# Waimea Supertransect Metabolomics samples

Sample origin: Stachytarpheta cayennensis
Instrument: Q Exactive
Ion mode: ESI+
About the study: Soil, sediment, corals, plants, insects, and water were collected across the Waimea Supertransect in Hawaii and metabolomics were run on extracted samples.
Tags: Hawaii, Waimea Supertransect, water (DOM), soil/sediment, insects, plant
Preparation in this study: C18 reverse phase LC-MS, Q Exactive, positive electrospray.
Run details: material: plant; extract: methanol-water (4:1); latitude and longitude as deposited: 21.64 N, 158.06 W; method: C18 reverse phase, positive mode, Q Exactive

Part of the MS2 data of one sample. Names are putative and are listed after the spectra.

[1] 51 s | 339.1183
163.8385 51
173.0010 55
185.0167 50
224.0918 419 C11H14NO4+
263.1037 149 C13H15N2O4+
277.1164 58
293.1132 67 C14H17N2O5+
295.1289 181 C14H19N2O5+
321.1074 119
322.0924 183 C15H16NO7+
339.1187 999 precursor
[2] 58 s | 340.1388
87.0446 178 C4H7O2+
176.0705 52 C10H10NO2+
204.0654 43 C11H10NO3+
222.0759 373 C11H12NO4+
254.1018 48 C12H16NO5+
308.1125 999 C15H18NO6+
340.1389 135 precursor
[3] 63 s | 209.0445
91.0547 78 C7H7+
93.0703 129 C7H9+
107.0494 116 C7H7O+
121.0649 225 C8H9O+
131.0492 122 C9H7O+
135.0440 290 C8H7O2+
145.0283 68 C9H5O2+
149.0597 805
159.0440 125
161.0231 138 C9H5O3+
163.0388 126 C9H7O3+
173.0233 594
177.0546 681
179.0338 95 C9H7O4+
191.0338 296 C10H7O4+
191.0700 151
195.0651 242
209.0443 999 precursor
[4] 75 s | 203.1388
84.0449 457 C4H6NO+
130.0499 383 C5H8NO3+
157.1334 219 C8H17N2O+
186.1123 999 C9H16NO3+
203.1388 167 precursor
[5] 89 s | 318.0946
230.0782 75
234.1121 279 C13H16NO3+
238.0835 176 C13H13NNaO2+
256.0941 999 C13H15NNaO3+
288.0824 41
[6] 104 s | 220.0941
85.0651 27 C5H9O+
89.9401 19
90.0555 274 C3H8NO2+
90.9481 18
98.0239 32 C4H4NO2+
102.0775 17
103.0757 23 C5H11O2+
116.0341 48 C4H6NO3+
124.0760 62 C7H10NO+
125.0190 21
131.9504 19
142.0860 17 C7H12NO2+
149.9607 34
168.0390 18
184.0966 80 C9H14NO3+
191.9722 25
202.1068 100
220.0943 999 precursor
[7] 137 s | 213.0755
111.0443 999 C6H7O2+
121.0285 246 C7H5O2+
125.0597 47 C7H9O2+
135.0439 162 C8H7O2+
149.0596 80 C9H9O2+
153.0545 173 C8H9O3+
163.0389 111 C9H7O3+
[8] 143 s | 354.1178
85.0291 86 C4H5O2+
118.0658 105 C8H8N+
146.0601 139 C9H8NO+
174.0549 999 C10H8NO2+
263.9709 53
354.1183 290 precursor
[9] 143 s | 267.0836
189.0521 199 C9H10NaO3+
199.0362 224
202.8952 50
203.0677 538 C10H12NaO3+
213.0521 37
217.0471 442
220.9046 64
221.0783 748 C10H14NaO4+
231.0628 416
235.0581 109 C10H12NaO5+
249.0733 462 C11H14NaO5+
267.0836 999 precursor
[10] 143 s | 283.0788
125.0207 16 C4H6NaO3+
135.0415 39 C6H8NaO2+
152.0313 31
154.0838 38
163.0364 381 C7H8NaO3+
181.0469 128 C7H10NaO4+
187.0064 30
205.0172 49
205.0476 32 C9H10NaO4+
219.0626 27 C10H12NaO4+
237.0425 36
237.0737 34 C10H14NaO5+
247.0578 30
251.0502 17
265.0381 53
265.0678 251 C11H14NaO6+
265.1143 19
283.0784 999 precursor
[11] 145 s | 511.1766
189.0518 51 C9H10NaO3+
191.8740 45
203.0684 125 C10H12NaO3+
217.0471 179 C10H10NaO4+
221.0777 246
231.0628 176 C11H12NaO4+
249.0732 295 C11H14NaO5+
267.0836 999 C11H16NaO6+
[12] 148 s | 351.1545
85.0289 59 C4H5O2+
90.9769 26
102.0554 67 C4H8NO2+
130.0499 500 C5H8NO3+
158.0598 61 C10H8NO+
190.0859 218 C11H12NO2+
208.0968 440 C11H14NO3+
222.1123 607 C12H16NO3+
290.1269 36
305.1495 113 C16H21N2O4+
333.1447 50 C17H21N2O5+
334.1255 27
351.1547 999 precursor

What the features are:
1 (339.1183): Composition C15H19N2O7+; not identified further. Likely class: Carboxylic acids and derivatives. (p = 0.99)
2 (340.1388): Composition C16H22NO7+; not identified further.
3 (209.0445): Composition C10H9O5+; not identified further. (p = 0.99)
4 (203.1388): C9H19N2O3+; most likely C9H18N2O3 as [M+H]+. No structure assigned. Likely class: Carboxylic acids and derivatives. (p = 0.98)
5 (318.0946): Composition C14H17NNaO6+; not identified further. Another ion of the same compound would help confirm this.
6 (220.0941): Composition C10H15NNaO3+; not identified further. Another ion of the same compound would help confirm this. (p = 0.97)
7 (213.0755): Composition C10H13O5+; not identified further. (p = 1.00)
8 (354.1178): Composition C16H20NO8+; not identified further.
9 (267.0836): Composition C11H16NaO6+; not identified further. Another ion of the same compound would help confirm this. (p = 0.93)
10 (283.0788): C11H16NaO7+; most likely C11H16O7 as [M+Na]+. No structure assigned. Likely class: Prenol lipids. (p = 0.97)
11 (511.1766): Composition C22H32NaO12+; not identified further. (p = 0.97)
12 (351.1545): Tentative composition C17H23N2O6+. Likely class: Carboxylic acids and derivatives.
